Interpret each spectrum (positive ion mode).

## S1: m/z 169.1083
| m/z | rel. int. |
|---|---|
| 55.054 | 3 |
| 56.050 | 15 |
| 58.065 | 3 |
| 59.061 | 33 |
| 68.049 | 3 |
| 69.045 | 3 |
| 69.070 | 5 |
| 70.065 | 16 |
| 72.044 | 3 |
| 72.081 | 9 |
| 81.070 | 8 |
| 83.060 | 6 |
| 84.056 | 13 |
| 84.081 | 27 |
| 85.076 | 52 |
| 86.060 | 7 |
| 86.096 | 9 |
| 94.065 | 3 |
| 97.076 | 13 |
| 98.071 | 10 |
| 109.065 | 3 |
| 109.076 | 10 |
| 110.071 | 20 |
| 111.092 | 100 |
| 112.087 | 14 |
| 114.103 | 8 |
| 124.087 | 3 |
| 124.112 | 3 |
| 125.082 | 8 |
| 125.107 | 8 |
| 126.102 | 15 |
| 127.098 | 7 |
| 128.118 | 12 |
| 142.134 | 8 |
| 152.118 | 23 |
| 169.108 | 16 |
The ion is C7H13N4O+. (p = 0.98). Retention time: 274 s.
Peak assignments: 56.050 C3H6N+; 59.061 C2H7N2+; 69.070 C5H9+; 70.065 C4H8N+ (C3H5N3O lost); 72.081 C4H10N+ (C3H3N3O lost); 83.060 C4H7N2+ (C3H6N2O lost); 84.056 C3H6N3+ (C4H7NO lost); 84.081 C5H10N+ (C2H3N3O lost); 85.076 C4H9N2+ (C3H4N2O lost); 86.060 C4H8NO+ (C3H5N3 lost); 86.096 C5H12N+ (C2HN3O lost); 97.076 C5H9N2+ (C2H4N2O lost); 98.071 C4H8N3+ (C3H5NO lost); 109.076 C6H9N2+ (CH4N2O lost); 110.071 C5H8N3+ (C2H5NO lost); 111.092 C6H11N2+ (CH2N2O lost); 112.087 C5H10N3+ (C2H3NO lost); 114.103 C5H12N3+ (C2HNO lost); 125.082 C5H9N4+ (C2H4O lost); 126.102 C6H12N3+ (HNCO lost); 127.098 C5H11N4+ (C2H2O lost); 169.108 precursor

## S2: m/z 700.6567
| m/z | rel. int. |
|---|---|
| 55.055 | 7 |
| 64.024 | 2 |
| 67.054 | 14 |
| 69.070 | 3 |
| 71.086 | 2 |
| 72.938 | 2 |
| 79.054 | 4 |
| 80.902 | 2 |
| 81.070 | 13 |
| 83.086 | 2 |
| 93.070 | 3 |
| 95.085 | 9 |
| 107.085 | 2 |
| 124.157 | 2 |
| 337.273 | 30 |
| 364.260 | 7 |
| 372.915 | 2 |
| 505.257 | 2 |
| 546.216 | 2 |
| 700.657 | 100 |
Lipid Cer 44:1;O2 (C44H87NO3, [M+Na]+); chains and positions are not fixed. Another ion of the same compound would help confirm this. (p = 0.90). Retention time: 274 s.
Peak assignments: 55.055 C4H7+; 67.054 C5H7+; 69.070 C5H9+; 71.086 C5H11+; 79.054 C6H7+; 81.070 C6H9+; 83.086 C6H11+; 93.070 C7H9+; 95.085 C7H11+; 107.085 C8H11+; 337.273 C21H37O3+; 700.657 precursor

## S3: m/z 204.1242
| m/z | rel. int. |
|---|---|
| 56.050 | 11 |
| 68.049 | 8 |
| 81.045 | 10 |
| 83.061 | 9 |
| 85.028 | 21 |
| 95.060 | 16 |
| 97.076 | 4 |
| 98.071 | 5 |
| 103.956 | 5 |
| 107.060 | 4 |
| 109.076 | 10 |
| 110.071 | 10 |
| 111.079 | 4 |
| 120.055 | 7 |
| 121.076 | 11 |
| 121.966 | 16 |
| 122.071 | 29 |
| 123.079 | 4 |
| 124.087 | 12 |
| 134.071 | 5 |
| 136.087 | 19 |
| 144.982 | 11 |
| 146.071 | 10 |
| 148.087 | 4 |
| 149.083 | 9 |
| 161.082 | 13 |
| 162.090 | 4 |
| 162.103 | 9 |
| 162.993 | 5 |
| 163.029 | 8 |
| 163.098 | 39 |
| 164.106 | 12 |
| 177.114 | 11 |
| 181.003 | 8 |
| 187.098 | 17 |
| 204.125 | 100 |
The ion is C10H14N5+. (p = 1.00). Retention time: 283 s.
Peak assignments: 56.050 C3H6N+; 68.049 C4H6N+; 81.045 C4H5N2+; 83.061 C4H7N2+; 95.060 C5H7N2+; 97.076 C5H9N2+; 98.071 C4H8N3+; 107.060 C6H7N2+ (C4H7N3 lost); 109.076 C6H9N2+ (C4H5N3 lost); 110.071 C5H8N3+ (C5H6N2 lost); 120.055 C6H6N3+ (C4H8N2 lost); 121.076 C7H9N2+ (C3H5N3 lost); 122.071 C6H8N3+ (C4H6N2 lost); 124.087 C6H10N3+ (C4H4N2 lost); 134.071 C7H8N3+ (C3H6N2 lost); 136.087 C7H10N3+ (C3H4N2 lost); 146.071 C8H8N3+ (C2H6N2 lost); 148.087 C8H10N3+ (C2H4N2 lost); 149.083 C7H9N4+ (C3H5N lost); 161.082 C8H9N4+ (C2H5N lost); 162.090 C8H10N4+•; 162.103 C9H12N3+ (CH2N2 lost); 163.098 C8H11N4+ (C2H3N lost); 164.106 C8H12N4+•; 187.098 C10H11N4+ (NH3 lost); 204.125 precursor

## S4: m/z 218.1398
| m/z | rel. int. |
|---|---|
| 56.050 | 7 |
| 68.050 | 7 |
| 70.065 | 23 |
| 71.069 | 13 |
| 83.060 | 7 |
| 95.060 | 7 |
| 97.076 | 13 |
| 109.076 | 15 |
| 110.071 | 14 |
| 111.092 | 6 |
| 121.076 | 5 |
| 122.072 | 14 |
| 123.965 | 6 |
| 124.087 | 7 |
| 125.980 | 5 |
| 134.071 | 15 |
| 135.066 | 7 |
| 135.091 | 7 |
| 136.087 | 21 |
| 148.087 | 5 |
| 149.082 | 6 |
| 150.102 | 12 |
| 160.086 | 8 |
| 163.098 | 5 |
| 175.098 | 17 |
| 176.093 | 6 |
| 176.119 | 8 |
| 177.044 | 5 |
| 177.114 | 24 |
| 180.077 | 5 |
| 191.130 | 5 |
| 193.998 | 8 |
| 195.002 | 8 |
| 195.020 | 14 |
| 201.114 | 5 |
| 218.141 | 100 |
The ion is C11H16N5+. Another ion of the same compound would help confirm this. (p = 0.98). Retention time: 296 s.
Peak assignments: 56.050 C3H6N+; 68.050 C4H6N+; 70.065 C4H8N+; 83.060 C4H7N2+; 95.060 C5H7N2+; 97.076 C5H9N2+; 109.076 C6H9N2+; 110.071 C5H8N3+; 111.092 C6H11N2+; 121.076 C7H9N2+ (C4H7N3 lost); 122.072 C6H8N3+ (C5H8N2 lost); 124.087 C6H10N3+ (C5H6N2 lost); 134.071 C7H8N3+ (C4H8N2 lost); 135.066 C6H7N4+ (C5H9N lost); 135.091 C8H11N2+ (C3H5N3 lost); 136.087 C7H10N3+ (C4H6N2 lost); 148.087 C8H10N3+ (C3H6N2 lost); 149.082 C7H9N4+ (C4H7N lost); 150.102 C8H12N3+ (C3H4N2 lost); 160.086 C9H10N3+ (C2H6N2 lost); 163.098 C8H11N4+ (C3H5N lost); 175.098 C9H11N4+ (C2H5N lost); 176.093 C8H10N5+ (C3H6 lost); 176.119 C10H14N3+ (CH2N2 lost); 201.114 C11H13N4+ (NH3 lost); 218.141 precursor

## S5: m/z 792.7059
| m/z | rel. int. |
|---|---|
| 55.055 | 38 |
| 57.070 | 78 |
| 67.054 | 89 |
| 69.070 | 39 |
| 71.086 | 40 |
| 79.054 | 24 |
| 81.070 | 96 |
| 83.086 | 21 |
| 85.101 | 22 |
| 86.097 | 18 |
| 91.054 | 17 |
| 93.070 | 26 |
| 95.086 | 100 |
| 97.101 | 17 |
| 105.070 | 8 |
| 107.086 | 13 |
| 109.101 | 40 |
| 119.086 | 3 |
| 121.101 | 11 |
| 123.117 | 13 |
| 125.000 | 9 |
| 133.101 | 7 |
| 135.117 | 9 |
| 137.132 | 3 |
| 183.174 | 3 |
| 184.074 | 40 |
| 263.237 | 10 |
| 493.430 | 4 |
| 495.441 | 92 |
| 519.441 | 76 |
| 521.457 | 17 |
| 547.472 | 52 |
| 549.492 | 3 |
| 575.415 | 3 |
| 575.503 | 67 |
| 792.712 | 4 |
Formula only (level 4): ion C49H94NO6+; adduct uncertain. Retention time: 305 s.
Peak assignments: 55.055 C4H7+; 57.070 C4H9+; 67.054 C5H7+; 69.070 C5H9+; 71.086 C5H11+; 79.054 C6H7+; 81.070 C6H9+; 83.086 C6H11+; 85.101 C6H13+; 86.097 C5H12N+; 91.054 C7H7+; 93.070 C7H9+; 95.086 C7H11+; 97.101 C7H13+; 105.070 C8H9+; 107.086 C8H11+; 109.101 C8H13+; 121.101 C9H13+; 123.117 C9H15+; 133.101 C10H13+; 135.117 C10H15+; 184.074 C9H12O4+•; 263.237 C18H31O+; 495.441 C31H59O4+; 519.441 C33H59O4+; 521.457 C33H61O4+; 547.472 C35H63O4+; 575.503 C37H67O4+; 792.712 precursor

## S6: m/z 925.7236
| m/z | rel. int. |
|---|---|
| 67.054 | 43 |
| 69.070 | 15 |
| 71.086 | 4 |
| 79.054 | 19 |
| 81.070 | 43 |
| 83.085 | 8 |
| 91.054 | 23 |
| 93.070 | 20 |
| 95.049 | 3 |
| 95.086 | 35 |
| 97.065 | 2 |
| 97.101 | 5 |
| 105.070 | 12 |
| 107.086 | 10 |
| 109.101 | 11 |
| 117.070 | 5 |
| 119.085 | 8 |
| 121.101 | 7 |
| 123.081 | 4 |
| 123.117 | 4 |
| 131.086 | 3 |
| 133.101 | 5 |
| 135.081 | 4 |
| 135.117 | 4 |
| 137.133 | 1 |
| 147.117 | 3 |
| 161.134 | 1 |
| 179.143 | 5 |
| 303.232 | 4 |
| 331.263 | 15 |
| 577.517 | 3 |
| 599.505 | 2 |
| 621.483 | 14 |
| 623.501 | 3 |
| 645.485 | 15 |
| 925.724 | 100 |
Best ion formula, uncertain: C59H98NaO6+. Retention time: 309 s.
Peak assignments: 67.054 C5H7+; 69.070 C5H9+; 71.086 C5H11+; 79.054 C6H7+; 81.070 C6H9+; 83.085 C6H11+; 91.054 C7H7+; 93.070 C7H9+; 95.049 C6H7O+; 95.086 C7H11+; 97.101 C7H13+; 105.070 C8H9+; 107.086 C8H11+; 109.101 C8H13+; 117.070 C9H9+; 119.085 C9H11+; 121.101 C9H13+; 123.081 C8H11O+; 123.117 C9H15+; 131.086 C10H11+; 133.101 C10H13+; 135.081 C9H11O+; 135.117 C10H15+; 147.117 C11H15+; 179.143 C12H19O+; 303.232 C20H31O2+; 331.263 C22H35O2+; 599.505 C39H67O4+; 621.483 C39H66NaO4+; 925.724 precursor

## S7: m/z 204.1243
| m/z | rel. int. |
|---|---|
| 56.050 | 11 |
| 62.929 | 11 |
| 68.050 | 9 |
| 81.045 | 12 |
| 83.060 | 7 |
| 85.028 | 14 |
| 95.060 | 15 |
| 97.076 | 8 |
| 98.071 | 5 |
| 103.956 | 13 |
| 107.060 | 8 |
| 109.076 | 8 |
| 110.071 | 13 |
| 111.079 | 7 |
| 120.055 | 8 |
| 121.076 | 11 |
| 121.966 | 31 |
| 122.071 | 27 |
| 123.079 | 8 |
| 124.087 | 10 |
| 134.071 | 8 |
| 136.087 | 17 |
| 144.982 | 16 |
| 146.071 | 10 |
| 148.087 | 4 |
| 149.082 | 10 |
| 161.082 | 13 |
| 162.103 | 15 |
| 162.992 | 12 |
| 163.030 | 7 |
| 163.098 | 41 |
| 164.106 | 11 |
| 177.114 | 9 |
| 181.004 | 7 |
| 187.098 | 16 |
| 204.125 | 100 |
The ion is C10H14N5+. (p = 1.00). Retention time: 313 s.
Peak assignments: 56.050 C3H6N+; 68.050 C4H6N+; 81.045 C4H5N2+; 83.060 C4H7N2+; 95.060 C5H7N2+; 97.076 C5H9N2+; 98.071 C4H8N3+; 107.060 C6H7N2+ (C4H7N3 lost); 109.076 C6H9N2+ (C4H5N3 lost); 110.071 C5H8N3+ (C5H6N2 lost); 120.055 C6H6N3+ (C4H8N2 lost); 121.076 C7H9N2+ (C3H5N3 lost); 122.071 C6H8N3+ (C4H6N2 lost); 123.079 C6H9N3+•; 124.087 C6H10N3+ (C4H4N2 lost); 134.071 C7H8N3+ (C3H6N2 lost); 136.087 C7H10N3+ (C3H4N2 lost); 146.071 C8H8N3+ (C2H6N2 lost); 148.087 C8H10N3+ (C2H4N2 lost); 149.082 C7H9N4+ (C3H5N lost); 161.082 C8H9N4+ (C2H5N lost); 162.103 C9H12N3+ (CH2N2 lost); 163.098 C8H11N4+ (C2H3N lost); 164.106 C8H12N4+•; 187.098 C10H11N4+ (NH3 lost); 204.125 precursor

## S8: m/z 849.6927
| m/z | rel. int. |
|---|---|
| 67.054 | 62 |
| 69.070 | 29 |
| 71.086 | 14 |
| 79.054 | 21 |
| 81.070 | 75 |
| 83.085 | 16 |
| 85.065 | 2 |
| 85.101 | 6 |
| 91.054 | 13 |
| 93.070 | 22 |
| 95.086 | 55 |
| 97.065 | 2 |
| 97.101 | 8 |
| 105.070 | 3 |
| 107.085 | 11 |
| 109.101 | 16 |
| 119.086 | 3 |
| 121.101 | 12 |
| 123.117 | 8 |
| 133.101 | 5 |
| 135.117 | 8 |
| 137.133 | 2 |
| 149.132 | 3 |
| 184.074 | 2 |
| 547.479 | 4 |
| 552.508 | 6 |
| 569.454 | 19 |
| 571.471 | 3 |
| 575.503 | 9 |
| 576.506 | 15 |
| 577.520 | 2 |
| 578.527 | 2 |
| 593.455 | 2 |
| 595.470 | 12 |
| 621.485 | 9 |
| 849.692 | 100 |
Best ion formula, uncertain: C53H94NaO6+. Retention time: 313 s.
Peak assignments: 67.054 C5H7+; 69.070 C5H9+; 71.086 C5H11+; 79.054 C6H7+; 81.070 C6H9+; 83.085 C6H11+; 85.101 C6H13+; 91.054 C7H7+; 93.070 C7H9+; 95.086 C7H11+; 97.101 C7H13+; 107.085 C8H11+; 109.101 C8H13+; 119.086 C9H11+; 121.101 C9H13+; 123.117 C9H15+; 133.101 C10H13+; 135.117 C10H15+; 575.503 C37H67O4+; 621.485 C39H66NaO4+; 849.692 precursor

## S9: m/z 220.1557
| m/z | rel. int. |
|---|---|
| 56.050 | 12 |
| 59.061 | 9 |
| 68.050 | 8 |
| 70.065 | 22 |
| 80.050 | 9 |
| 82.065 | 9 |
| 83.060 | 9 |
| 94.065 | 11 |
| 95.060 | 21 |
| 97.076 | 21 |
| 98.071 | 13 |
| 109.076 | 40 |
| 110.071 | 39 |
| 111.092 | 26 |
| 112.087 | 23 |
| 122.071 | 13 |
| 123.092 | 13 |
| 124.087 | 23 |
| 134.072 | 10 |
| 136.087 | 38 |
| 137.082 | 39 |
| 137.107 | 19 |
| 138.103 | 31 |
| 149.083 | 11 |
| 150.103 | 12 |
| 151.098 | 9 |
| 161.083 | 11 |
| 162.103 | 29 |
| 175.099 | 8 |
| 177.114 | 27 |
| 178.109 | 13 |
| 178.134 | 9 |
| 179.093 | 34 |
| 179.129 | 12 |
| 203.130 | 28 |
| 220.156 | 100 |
Best ion formula, uncertain: C11H18N5+. (p = 0.52). Retention time: 316 s.
Peak assignments: 56.050 C3H6N+; 59.061 C2H7N2+; 68.050 C4H6N+; 70.065 C4H8N+; 80.050 C5H6N+; 82.065 C5H8N+; 83.060 C4H7N2+; 94.065 C6H8N+; 95.060 C5H7N2+; 97.076 C5H9N2+; 98.071 C4H8N3+; 109.076 C6H9N2+; 110.071 C5H8N3+; 111.092 C6H11N2+; 112.087 C5H10N3+; 122.071 C6H8N3+ (C5H10N2 lost); 123.092 C7H11N2+ (C4H7N3 lost); 124.087 C6H10N3+ (C5H8N2 lost); 134.072 C7H8N3+ (C4H10N2 lost); 136.087 C7H10N3+ (C4H8N2 lost); 137.082 C6H9N4+ (C5H9N lost); 137.107 C8H13N2+ (C3H5N3 lost); 138.103 C7H12N3+ (C4H6N2 lost); 149.083 C7H9N4+ (C4H9N lost); 150.103 C8H12N3+ (C3H6N2 lost); 151.098 C7H11N4+ (C4H7N lost); 161.083 C8H9N4+ (C3H9N lost); 162.103 C9H12N3+ (C2H6N2 lost); 175.099 C9H11N4+ (C2H7N lost); 178.109 C8H12N5+ (C3H6 lost); 178.134 C10H16N3+ (CH2N2 lost); 179.129 C9H15N4+ (C2H3N lost); 203.130 C11H15N4+ (NH3 lost); 220.156 precursor

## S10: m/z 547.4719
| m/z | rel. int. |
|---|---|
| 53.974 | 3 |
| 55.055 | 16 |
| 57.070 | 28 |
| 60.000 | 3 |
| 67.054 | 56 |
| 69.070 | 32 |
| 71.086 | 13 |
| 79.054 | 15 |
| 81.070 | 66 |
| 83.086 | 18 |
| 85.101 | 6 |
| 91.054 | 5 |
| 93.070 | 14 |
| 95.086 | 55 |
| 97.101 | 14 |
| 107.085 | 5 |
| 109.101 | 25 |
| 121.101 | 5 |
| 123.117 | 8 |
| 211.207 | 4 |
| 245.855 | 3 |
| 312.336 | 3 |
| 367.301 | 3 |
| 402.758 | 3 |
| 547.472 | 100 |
The ion is C35H63O4+. Class: Glycerolipids. (p = 0.99). Retention time: 319 s.
Peak assignments: 55.055 C4H7+; 57.070 C4H9+; 67.054 C5H7+; 69.070 C5H9+; 71.086 C5H11+; 79.054 C6H7+; 81.070 C6H9+; 83.086 C6H11+; 85.101 C6H13+; 91.054 C7H7+; 93.070 C7H9+; 95.086 C7H11+; 97.101 C7H13+; 107.085 C8H11+; 109.101 C8H13+; 121.101 C9H13+; 123.117 C9H15+; 547.472 precursor

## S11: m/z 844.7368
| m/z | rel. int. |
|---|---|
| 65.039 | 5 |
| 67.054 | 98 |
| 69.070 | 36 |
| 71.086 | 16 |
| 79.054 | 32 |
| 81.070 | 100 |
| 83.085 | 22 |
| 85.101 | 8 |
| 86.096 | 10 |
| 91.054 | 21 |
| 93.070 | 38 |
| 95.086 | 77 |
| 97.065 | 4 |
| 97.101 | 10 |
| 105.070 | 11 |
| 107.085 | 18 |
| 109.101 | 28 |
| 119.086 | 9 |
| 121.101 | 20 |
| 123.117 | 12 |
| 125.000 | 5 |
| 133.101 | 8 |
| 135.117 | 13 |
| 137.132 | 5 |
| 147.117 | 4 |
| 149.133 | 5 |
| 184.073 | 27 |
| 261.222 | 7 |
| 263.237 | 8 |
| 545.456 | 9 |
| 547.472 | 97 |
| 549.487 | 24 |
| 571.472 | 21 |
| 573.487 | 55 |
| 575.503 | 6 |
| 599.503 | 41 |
The ion is C53H98NO6+. (p = 0.91). Retention time: 333 s.
Peak assignments: 65.039 C5H5+; 67.054 C5H7+; 69.070 C5H9+; 71.086 C5H11+; 79.054 C6H7+; 81.070 C6H9+; 83.085 C6H11+; 85.101 C6H13+; 91.054 C7H7+; 93.070 C7H9+; 95.086 C7H11+; 97.065 C6H9O+; 97.101 C7H13+; 105.070 C8H9+; 107.085 C8H11+; 109.101 C8H13+; 119.086 C9H11+; 121.101 C9H13+; 123.117 C9H15+; 133.101 C10H13+; 135.117 C10H15+; 137.132 C10H17+; 147.117 C11H15+; 149.133 C11H17+; 184.073 C9H12O4+•; 261.222 C18H29O+; 263.237 C18H31O+; 545.456 C35H61O4+; 547.472 C35H63O4+; 549.487 C35H65O4+; 571.472 C37H63O4+; 573.487 C37H65O4+; 575.503 C37H67O4+; 599.503 C39H67O4+

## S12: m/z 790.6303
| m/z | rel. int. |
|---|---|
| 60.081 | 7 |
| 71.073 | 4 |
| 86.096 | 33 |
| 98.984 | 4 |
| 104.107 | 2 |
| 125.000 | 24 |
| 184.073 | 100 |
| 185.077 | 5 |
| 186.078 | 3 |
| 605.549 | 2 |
PC 36:0, C44H88NO8P, [M+H]+; phosphatidylcholine by its class-specific fragments. Retention time: 337 s.
Peak assignments: 60.081 C3H10N+; 86.096 C5H12N+; 98.984 H4O4P+; 125.000 C2H6O4P+; 184.073 C5H15NO4P+

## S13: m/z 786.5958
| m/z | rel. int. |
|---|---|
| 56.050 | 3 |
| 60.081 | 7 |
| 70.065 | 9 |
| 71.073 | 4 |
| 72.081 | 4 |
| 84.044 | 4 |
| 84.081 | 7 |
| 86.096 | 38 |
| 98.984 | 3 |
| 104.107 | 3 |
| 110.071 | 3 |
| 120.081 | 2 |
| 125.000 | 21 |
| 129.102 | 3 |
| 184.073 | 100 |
The ion is C44H85NO8P+. (p = 1.00). Retention time: 349 s.
Peak assignments: 60.081 C3H10N+; 70.065 C4H8N+; 72.081 C4H10N+; 84.081 C5H10N+; 86.096 C5H12N+; 125.000 C2H6O4P+; 184.073 C5H15NO4P+

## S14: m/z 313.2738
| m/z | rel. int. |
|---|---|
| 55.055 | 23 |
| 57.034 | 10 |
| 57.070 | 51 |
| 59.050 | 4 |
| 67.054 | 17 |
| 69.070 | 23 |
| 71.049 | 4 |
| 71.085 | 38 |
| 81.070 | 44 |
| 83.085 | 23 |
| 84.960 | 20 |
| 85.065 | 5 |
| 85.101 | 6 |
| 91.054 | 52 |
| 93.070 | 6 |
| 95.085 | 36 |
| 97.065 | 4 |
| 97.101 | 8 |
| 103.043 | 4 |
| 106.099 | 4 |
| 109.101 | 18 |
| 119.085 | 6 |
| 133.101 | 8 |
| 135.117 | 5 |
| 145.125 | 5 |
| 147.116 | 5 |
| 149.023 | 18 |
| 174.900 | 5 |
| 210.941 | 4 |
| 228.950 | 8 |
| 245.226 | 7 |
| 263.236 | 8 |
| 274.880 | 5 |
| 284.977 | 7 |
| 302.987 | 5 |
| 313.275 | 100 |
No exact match. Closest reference: MG 12:0 ([M+H-H2O]+ 257.2111), shifted by +56.0626 (+C4H8). 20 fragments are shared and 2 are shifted. Ion formula C19H37O3+. The scaffold is a hypothesis. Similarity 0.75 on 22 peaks. Retention time: 439 s.
Peak assignments: 55.055 C4H7+; 57.034 C3H5O+; 57.070 C4H9+; 67.054 C5H7+; 69.070 C5H9+; 71.049 C4H7O+; 71.085 C5H11+; 81.070 C6H9+; 83.085 C6H11+; 85.065 C5H9O+; 85.101 C6H13+; 91.054 C7H7+; 93.070 C7H9+; 95.085 C7H11+; 97.065 C6H9O+; 97.101 C7H13+; 109.101 C8H13+; 119.085 C9H11+; 133.101 C10H13+; 135.117 C10H15+; 147.116 C11H15+; 313.275 precursor

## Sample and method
Organism or sample type: Mus musculus
Instrument: Q Exactive
Preparation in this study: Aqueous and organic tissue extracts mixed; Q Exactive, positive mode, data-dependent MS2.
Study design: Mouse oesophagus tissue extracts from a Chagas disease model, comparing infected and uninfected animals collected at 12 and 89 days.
Extract: aqueous and organic extracts mixed
Method: Q Exactive, positive mode, ddMS2
Material: oesophagus tissue
Title: Mice GIMap Oesophagus Positive
